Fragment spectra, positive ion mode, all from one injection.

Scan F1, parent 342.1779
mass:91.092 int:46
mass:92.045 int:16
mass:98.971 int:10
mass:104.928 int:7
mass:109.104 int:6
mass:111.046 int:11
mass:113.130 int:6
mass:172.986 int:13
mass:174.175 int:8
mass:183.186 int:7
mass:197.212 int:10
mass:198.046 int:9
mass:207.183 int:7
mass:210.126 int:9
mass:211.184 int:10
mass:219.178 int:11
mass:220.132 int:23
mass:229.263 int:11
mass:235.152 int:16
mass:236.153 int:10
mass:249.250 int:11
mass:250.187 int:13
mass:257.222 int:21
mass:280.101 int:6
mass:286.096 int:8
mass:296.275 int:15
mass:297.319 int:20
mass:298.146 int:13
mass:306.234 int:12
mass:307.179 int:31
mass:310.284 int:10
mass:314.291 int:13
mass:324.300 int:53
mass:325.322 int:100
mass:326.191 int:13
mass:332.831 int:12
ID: Unassigned. Observed at 6.0 min.

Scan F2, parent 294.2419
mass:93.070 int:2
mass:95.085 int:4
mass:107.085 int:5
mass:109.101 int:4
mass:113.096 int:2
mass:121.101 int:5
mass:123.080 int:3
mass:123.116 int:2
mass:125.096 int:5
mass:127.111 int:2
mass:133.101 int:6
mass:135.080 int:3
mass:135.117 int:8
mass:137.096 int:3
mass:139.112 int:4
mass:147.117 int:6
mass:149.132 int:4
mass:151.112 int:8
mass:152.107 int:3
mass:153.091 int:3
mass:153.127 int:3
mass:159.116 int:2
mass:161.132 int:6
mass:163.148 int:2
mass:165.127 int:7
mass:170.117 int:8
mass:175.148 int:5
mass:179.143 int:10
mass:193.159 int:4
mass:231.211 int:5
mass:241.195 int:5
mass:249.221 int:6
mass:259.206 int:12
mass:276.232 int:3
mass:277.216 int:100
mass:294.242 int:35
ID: Ion formula C18H32NO2+; adduct and structure open. Observed at 6.2 min.
Peak formulas, by exact mass: 107.085 C8H11+; 109.101 C8H13+; 121.101 C9H13+; 125.096 C8H13O+; 133.101 C10H13+; 135.117 C10H15+; 147.117 C11H15+; 149.132 C11H17+; 151.112 C10H15O+; 161.132 C12H17+; 165.127 C11H17O+; 170.117 C9H16NO2+; 175.148 C13H19+; 179.143 C12H19O+; 231.211 C17H27+ (CH5NO2 lost); 241.195 C18H25+ (2 H2O + NH3 lost); 249.221 C17H29O+ (CH3NO lost); 259.206 C18H27O+ (H2O + NH3 lost); 277.216 C18H29O2+ (NH3 lost); 294.242 C18H32NO2+ (precursor)

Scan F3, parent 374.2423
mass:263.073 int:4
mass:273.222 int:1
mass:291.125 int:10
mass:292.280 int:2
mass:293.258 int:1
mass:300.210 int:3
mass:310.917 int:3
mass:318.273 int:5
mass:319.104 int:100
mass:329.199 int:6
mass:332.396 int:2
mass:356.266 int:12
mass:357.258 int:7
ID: Not annotated. Observed at 6.3 min.

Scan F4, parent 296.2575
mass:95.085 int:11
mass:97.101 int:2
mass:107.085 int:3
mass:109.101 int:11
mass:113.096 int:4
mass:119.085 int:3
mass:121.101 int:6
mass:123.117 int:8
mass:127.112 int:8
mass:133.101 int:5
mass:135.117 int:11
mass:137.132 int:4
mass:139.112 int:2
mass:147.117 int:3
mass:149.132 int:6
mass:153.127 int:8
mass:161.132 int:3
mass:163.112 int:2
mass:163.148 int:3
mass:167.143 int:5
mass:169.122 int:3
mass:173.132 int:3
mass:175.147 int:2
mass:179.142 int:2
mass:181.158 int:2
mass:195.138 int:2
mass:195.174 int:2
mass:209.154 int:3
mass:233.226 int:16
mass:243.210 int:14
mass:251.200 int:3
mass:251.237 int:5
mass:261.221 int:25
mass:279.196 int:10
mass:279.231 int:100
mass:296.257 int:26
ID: Ion formula C18H34NO2+; adduct and structure open. Observed at 6.3 min.
Peak formulas, by exact mass: 95.085 C7H11+; 109.101 C8H13+; 121.101 C9H13+; 123.117 C9H15+; 127.112 C8H15O+; 133.101 C10H13+; 135.117 C10H15+; 137.132 C10H17+; 149.132 C11H17+; 153.127 C10H17O+; 167.143 C11H19O+; 233.226 C17H29+ (CH5NO2 lost); 243.210 C18H27+ (2 H2O + NH3 lost); 251.237 C17H31O+ (CH3NO lost); 261.221 C18H29O+ (H2O + NH3 lost); 279.231 C18H31O2+ (NH3 lost); 296.257 C18H34NO2+ (precursor)

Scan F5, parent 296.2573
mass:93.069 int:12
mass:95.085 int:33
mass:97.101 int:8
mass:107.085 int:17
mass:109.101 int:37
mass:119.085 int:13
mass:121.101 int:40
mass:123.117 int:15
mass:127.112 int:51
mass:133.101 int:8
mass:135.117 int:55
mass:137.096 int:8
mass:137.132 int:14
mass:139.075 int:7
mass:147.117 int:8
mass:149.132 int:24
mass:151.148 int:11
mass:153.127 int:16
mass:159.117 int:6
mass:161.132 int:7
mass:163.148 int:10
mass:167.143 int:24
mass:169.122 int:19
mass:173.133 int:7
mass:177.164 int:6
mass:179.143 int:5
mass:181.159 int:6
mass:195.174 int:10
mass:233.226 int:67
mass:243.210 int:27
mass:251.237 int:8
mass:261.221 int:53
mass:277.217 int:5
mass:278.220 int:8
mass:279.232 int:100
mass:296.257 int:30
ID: Ion formula C18H34NO2+; adduct and structure open. Observed at 7.5 min.
Peak formulas, by exact mass: 93.069 C7H9+; 95.085 C7H11+; 97.101 C7H13+; 107.085 C8H11+; 109.101 C8H13+; 119.085 C9H11+; 121.101 C9H13+; 123.117 C9H15+; 127.112 C8H15O+; 133.101 C10H13+; 135.117 C10H15+; 137.096 C9H13O+; 137.132 C10H17+; 139.075 C8H11O2+; 147.117 C11H15+; 149.132 C11H17+; 151.148 C11H19+; 153.127 C10H17O+; 159.117 C12H15+; 161.132 C12H17+; 163.148 C12H19+; 167.143 C11H19O+; 169.122 C10H17O2+; 177.164 C13H21+; 179.143 C12H19O+; 181.159 C12H21O+; 195.174 C13H23O+; 233.226 C17H29+ (CH5NO2 lost); 243.210 C18H27+ (2 H2O + NH3 lost); 251.237 C17H31O+ (CH3NO lost); 261.221 C18H29O+ (H2O + NH3 lost); 279.232 C18H31O2+ (NH3 lost); 296.257 C18H34NO2+ (precursor)

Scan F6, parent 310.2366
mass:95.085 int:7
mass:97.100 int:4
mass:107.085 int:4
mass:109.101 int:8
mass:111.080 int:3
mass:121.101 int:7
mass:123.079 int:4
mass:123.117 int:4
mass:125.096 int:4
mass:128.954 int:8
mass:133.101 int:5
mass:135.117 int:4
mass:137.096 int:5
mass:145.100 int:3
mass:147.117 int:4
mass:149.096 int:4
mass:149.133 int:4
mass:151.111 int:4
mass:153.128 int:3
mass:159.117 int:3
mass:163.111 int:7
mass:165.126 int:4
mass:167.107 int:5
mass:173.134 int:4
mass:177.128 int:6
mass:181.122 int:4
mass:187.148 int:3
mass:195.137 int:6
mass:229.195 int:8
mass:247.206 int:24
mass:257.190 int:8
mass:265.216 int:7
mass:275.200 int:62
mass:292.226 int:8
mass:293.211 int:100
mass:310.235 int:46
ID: Ion formula C18H32NO3+; adduct and structure open. Observed at 7.6 min.
Peak formulas, by exact mass: 95.085 C7H11+; 97.100 C7H13+; 107.085 C8H11+; 109.101 C8H13+; 121.101 C9H13+; 123.117 C9H15+; 133.101 C10H13+; 135.117 C10H15+; 137.096 C9H13O+; 149.096 C10H13O+; 149.133 C11H17+; 151.111 C10H15O+; 163.111 C11H15O+; 167.107 C10H15O2+; 177.128 C12H17O+; 181.122 C11H17O2+; 195.137 C12H19O2+; 229.195 C17H25+ (CH7NO3 lost); 247.206 C17H27O+ (CH5NO2 lost); 257.190 C18H25O+ (2 H2O + NH3 lost); 265.216 C17H29O2+ (CH3NO lost); 275.200 C18H27O2+ (H2O + NH3 lost); 292.226 C18H30NO2+ (H2O lost); 293.211 C18H29O3+ (NH3 lost); 310.235 C18H32NO3+ (precursor)
Candidates for C18H28O3 [M+NH4]+, with the chance of each: FA 18:4+1O, CCC=CCC1C(=O)C=CC1CCCCCCCC(=O)O, p=11%; other, p=89%

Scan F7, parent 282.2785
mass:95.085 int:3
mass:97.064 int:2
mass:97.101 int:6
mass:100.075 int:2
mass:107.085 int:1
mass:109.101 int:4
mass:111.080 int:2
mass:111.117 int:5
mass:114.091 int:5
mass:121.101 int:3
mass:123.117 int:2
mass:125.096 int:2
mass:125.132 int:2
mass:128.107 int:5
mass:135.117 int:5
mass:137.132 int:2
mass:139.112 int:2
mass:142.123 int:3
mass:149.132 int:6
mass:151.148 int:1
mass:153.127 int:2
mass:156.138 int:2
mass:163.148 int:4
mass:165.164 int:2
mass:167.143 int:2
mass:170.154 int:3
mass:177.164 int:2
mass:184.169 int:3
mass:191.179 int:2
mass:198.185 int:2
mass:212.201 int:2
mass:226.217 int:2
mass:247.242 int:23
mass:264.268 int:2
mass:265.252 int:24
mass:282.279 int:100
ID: FA 18:1 amide, C18H35NO, [M+H]+ (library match). (fatty acid amide). Observed at 7.8 min.
Peak formulas, by exact mass: 95.085 C7H11+; 97.064 C6H9O+; 97.101 C7H13+; 100.075 C5H10NO+; 107.085 C8H11+; 109.101 C8H13+; 111.080 C7H11O+; 111.117 C8H15+; 114.091 C6H12NO+; 121.101 C9H13+; 123.117 C9H15+; 125.096 C8H13O+; 125.132 C9H17+; 128.107 C7H14NO+; 135.117 C10H15+; 137.132 C10H17+; 139.112 C9H15O+; 142.123 C8H16NO+; 149.132 C11H17+; 151.148 C11H19+; 153.127 C10H17O+; 156.138 C9H18NO+; 165.164 C12H21+; 167.143 C11H19O+; 170.154 C10H20NO+; 184.169 C11H22NO+ (C7H14 lost); 198.185 C12H24NO+ (C6H12 lost); 212.201 C13H26NO+ (C5H10 lost); 226.217 C14H28NO+ (C4H8 lost); 247.242 C18H31+ (H2O + NH3 lost); 265.252 C18H33O+ (NH3 lost); 282.279 C18H36NO+ (precursor)

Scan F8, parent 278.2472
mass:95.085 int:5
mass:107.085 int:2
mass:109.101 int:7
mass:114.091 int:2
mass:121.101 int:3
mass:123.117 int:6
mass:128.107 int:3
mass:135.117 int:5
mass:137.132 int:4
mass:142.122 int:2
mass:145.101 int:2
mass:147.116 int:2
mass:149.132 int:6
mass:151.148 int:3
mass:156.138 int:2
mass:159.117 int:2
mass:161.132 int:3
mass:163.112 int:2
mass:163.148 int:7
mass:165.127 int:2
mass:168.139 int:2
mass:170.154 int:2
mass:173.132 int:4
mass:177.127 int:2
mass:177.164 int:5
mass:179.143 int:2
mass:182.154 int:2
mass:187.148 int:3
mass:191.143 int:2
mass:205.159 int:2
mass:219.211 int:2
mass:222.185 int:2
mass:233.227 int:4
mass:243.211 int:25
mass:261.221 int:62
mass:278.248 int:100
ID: Ion formula C18H32NO+; adduct and structure open. Observed at 8.8 min.
Peak formulas, by exact mass: 95.085 C7H11+; 109.101 C8H13+; 121.101 C9H13+; 123.117 C9H15+; 128.107 C7H14NO+; 135.117 C10H15+; 137.132 C10H17+; 149.132 C11H17+; 151.148 C11H19+; 161.132 C12H17+; 163.148 C12H19+; 177.164 C13H21+; 233.227 C17H29+ (CH3NO lost); 243.211 C18H27+ (H2O + NH3 lost); 261.221 C18H29O+ (NH3 lost); 278.248 C18H32NO+ (precursor)

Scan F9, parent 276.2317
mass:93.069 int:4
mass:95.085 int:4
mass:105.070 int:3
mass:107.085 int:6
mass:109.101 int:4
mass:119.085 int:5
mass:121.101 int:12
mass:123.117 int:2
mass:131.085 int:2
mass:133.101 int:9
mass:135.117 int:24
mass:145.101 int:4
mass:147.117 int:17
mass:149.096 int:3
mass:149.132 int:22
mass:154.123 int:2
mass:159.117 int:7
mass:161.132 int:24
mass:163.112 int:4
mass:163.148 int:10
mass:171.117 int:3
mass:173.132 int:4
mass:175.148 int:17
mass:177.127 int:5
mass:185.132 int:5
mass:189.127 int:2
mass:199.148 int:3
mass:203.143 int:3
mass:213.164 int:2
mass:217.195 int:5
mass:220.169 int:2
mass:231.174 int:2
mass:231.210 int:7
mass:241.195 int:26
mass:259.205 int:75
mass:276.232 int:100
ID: Ion formula C18H30NO+; adduct and structure open. Observed at 8.9 min.
Peak formulas, by exact mass: 93.069 C7H9+; 95.085 C7H11+; 105.070 C8H9+; 107.085 C8H11+; 109.101 C8H13+; 119.085 C9H11+; 121.101 C9H13+; 133.101 C10H13+; 135.117 C10H15+; 145.101 C11H13+; 147.117 C11H15+; 149.132 C11H17+; 159.117 C12H15+; 161.132 C12H17+; 163.112 C11H15O+; 163.148 C12H19+; 173.132 C13H17+; 175.148 C13H19+; 177.127 C12H17O+ (C6H13N lost); 217.195 C16H25+ (C2H5NO lost); 231.210 C17H27+ (CH3NO lost); 241.195 C18H25+ (H2O + NH3 lost); 259.205 C18H27O+ (NH3 lost); 276.232 C18H30NO+ (precursor)

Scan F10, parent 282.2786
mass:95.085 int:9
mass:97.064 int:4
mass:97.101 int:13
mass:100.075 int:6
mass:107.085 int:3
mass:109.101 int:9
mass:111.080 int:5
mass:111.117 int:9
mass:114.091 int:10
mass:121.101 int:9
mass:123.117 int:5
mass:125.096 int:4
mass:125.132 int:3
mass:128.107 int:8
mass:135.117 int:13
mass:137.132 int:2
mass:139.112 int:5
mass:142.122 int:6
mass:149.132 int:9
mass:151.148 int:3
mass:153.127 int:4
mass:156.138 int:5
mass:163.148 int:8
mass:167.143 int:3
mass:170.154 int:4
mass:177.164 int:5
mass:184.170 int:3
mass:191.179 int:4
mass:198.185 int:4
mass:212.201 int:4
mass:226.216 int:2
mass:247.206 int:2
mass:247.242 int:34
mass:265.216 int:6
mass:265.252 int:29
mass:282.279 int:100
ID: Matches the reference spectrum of FA 18:1 amide: C18H35NO, ion [M+H]+. The chain is known only by its carbons and double bonds. Compound class: fatty acid amide. Observed at 8.9 min.
Peak formulas, by exact mass: 95.085 C7H11+; 97.064 C6H9O+; 97.101 C7H13+; 100.075 C5H10NO+; 107.085 C8H11+; 109.101 C8H13+; 111.080 C7H11O+; 111.117 C8H15+; 114.091 C6H12NO+; 121.101 C9H13+; 123.117 C9H15+; 125.096 C8H13O+; 125.132 C9H17+; 128.107 C7H14NO+; 135.117 C10H15+; 137.132 C10H17+; 139.112 C9H15O+; 142.122 C8H16NO+; 149.132 C11H17+; 151.148 C11H19+; 153.127 C10H17O+; 156.138 C9H18NO+; 167.143 C11H19O+; 170.154 C10H20NO+; 184.170 C11H22NO+ (C7H14 lost); 198.185 C12H24NO+ (C6H12 lost); 212.201 C13H26NO+ (C5H10 lost); 226.216 C14H28NO+ (C4H8 lost); 247.242 C18H31+ (H2O + NH3 lost); 265.252 C18H33O+ (NH3 lost); 282.279 C18H36NO+ (precursor)

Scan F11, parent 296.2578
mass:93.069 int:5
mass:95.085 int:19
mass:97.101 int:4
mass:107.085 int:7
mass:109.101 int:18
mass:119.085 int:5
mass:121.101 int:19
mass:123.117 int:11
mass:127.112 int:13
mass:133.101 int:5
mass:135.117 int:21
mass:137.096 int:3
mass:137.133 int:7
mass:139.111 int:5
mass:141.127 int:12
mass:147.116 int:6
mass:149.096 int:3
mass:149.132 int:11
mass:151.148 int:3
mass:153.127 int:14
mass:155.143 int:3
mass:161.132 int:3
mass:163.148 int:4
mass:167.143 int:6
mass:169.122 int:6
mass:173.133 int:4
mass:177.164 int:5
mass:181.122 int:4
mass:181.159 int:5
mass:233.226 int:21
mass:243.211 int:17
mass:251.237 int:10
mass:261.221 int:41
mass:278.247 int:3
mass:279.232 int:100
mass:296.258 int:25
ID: Ion formula C18H34NO2+; adduct and structure open. Observed at 9.4 min.
Peak formulas, by exact mass: 93.069 C7H9+; 95.085 C7H11+; 97.101 C7H13+; 107.085 C8H11+; 109.101 C8H13+; 119.085 C9H11+; 121.101 C9H13+; 123.117 C9H15+; 127.112 C8H15O+; 133.101 C10H13+; 135.117 C10H15+; 137.133 C10H17+; 139.111 C9H15O+; 141.127 C9H17O+; 147.116 C11H15+; 149.132 C11H17+; 153.127 C10H17O+; 163.148 C12H19+; 167.143 C11H19O+; 169.122 C10H17O2+; 177.164 C13H21+; 181.159 C12H21O+; 233.226 C17H29+ (CH5NO2 lost); 243.211 C18H27+ (2 H2O + NH3 lost); 251.237 C17H31O+ (CH3NO lost); 261.221 C18H29O+ (H2O + NH3 lost); 279.232 C18H31O2+ (NH3 lost); 296.258 C18H34NO2+ (precursor)

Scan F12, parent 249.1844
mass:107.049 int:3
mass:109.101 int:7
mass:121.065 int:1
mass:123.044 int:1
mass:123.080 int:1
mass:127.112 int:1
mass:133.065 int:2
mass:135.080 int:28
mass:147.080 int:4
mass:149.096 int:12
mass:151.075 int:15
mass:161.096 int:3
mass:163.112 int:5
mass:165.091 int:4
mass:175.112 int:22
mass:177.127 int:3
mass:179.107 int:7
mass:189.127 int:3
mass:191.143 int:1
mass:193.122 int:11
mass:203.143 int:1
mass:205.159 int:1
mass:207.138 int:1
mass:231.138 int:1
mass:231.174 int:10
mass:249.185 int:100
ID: Ion formula C16H25O2+; adduct and structure open. Observed at 9.4 min.
Peak formulas, by exact mass: 107.049 C7H7O+; 109.101 C8H13+; 123.080 C8H11O+; 133.065 C9H9O+; 135.080 C9H11O+; 147.080 C10H11O+; 149.096 C10H13O+; 151.075 C9H11O2+ (C7H14 lost); 161.096 C11H13O+ (C5H12O lost); 163.112 C11H15O+ (C5H10O lost); 165.091 C10H13O2+ (C6H12 lost); 175.112 C12H15O+ (C4H10O lost); 177.127 C12H17O+ (C4H8O lost); 179.107 C11H15O2+ (C5H10 lost); 189.127 C13H17O+ (C3H8O lost); 191.143 C13H19O+ (C3H6O lost); 193.122 C12H17O2+ (C4H8 lost); 203.143 C14H19O+ (C2H6O lost); 231.174 C16H23O+ (H2O lost); 249.185 C16H25O2+ (precursor)

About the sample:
Sample origin: Homo sapiens
MS platform: LTQ Orbitrap Velos
Treatment: MERS-CoV delta4b mutant infection
Material: Calu-3 2B4 cells
Time: 12 hours
Method: lipidomics, positive mode
Data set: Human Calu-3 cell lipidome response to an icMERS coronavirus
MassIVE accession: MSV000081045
